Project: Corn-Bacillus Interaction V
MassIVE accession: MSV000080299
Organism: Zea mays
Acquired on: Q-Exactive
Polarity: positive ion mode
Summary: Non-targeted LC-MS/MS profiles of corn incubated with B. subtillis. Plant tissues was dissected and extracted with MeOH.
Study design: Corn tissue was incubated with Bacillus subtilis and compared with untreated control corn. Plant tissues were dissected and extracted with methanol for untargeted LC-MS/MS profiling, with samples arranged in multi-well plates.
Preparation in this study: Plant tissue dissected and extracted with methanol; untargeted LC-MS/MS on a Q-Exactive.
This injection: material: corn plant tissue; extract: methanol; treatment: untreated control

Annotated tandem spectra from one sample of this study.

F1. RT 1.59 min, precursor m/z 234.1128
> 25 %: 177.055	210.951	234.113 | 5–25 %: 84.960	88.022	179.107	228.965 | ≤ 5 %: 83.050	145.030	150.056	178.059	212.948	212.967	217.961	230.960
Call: The ion is C13H16NO3+.
Peak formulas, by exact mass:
  177.055: C10H9O3+ loss of C3H7N
  179.107: C11H15O2+ loss of C2HNO
  234.113: precursor

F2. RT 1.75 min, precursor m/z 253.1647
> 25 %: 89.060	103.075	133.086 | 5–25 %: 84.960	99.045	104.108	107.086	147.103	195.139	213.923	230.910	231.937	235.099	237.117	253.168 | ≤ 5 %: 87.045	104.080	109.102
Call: Likely formula C11H24O6 ([M+H]+, ion C11H25O6+).
Peak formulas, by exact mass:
  87.045: C4H7O2+
  89.060: C4H9O2+
  99.045: C5H7O2+
  103.075: C5H11O2+
  107.086: C8H11+
  133.086: C6H13O3+
Possible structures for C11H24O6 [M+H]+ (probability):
  2,5,8,11,14-Pentaoxahexadecan-16-ol, COCCOCCOCCOCCOCCO: 30%
  something else: 70%

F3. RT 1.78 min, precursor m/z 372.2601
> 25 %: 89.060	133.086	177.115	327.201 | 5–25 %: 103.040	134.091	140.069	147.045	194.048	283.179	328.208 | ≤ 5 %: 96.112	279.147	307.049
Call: The ion is C16H38NO8+.
Peak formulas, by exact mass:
  89.060: C4H9O2+
  103.040: C4H7O3+
  133.086: C6H13O3+
  147.045: C9H7O2+
  177.115: C11H15NO+•
  327.201: C14H31O8+ loss of C2H7N

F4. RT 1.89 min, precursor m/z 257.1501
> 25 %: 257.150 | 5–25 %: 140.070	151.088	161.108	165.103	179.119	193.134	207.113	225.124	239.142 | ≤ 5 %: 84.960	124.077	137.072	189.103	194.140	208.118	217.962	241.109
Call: Formula C12H20N2O4 ([M+H]+), rings plus double bonds: 4. No structure assigned.
Peak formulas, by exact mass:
  124.077: C7H10NO+
  137.072: C7H9N2O+
  140.070: C7H10NO2+
  161.108: C10H13N2+ loss of C2H8O4
  165.103: C9H13N2O+ loss of C3H8O3
  179.119: C10H15N2O+ loss of C2H6O3
  189.103: C11H13N2O+ loss of CH8O3
  193.134: C11H17N2O+ loss of CH2O2 + H2O
  207.113: C11H15N2O2+ loss of CH6O2
  225.124: C11H17N2O3+ loss of CH4O
  257.150: precursor

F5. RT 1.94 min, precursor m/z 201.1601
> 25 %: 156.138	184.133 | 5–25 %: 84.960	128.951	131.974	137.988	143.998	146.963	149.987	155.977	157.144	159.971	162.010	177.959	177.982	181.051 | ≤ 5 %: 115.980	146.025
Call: The ion is C10H21N2O2+.
Peak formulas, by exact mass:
  156.138: C9H18NO+ loss of CH3NO
  184.133: C10H18NO2+ loss of NH3
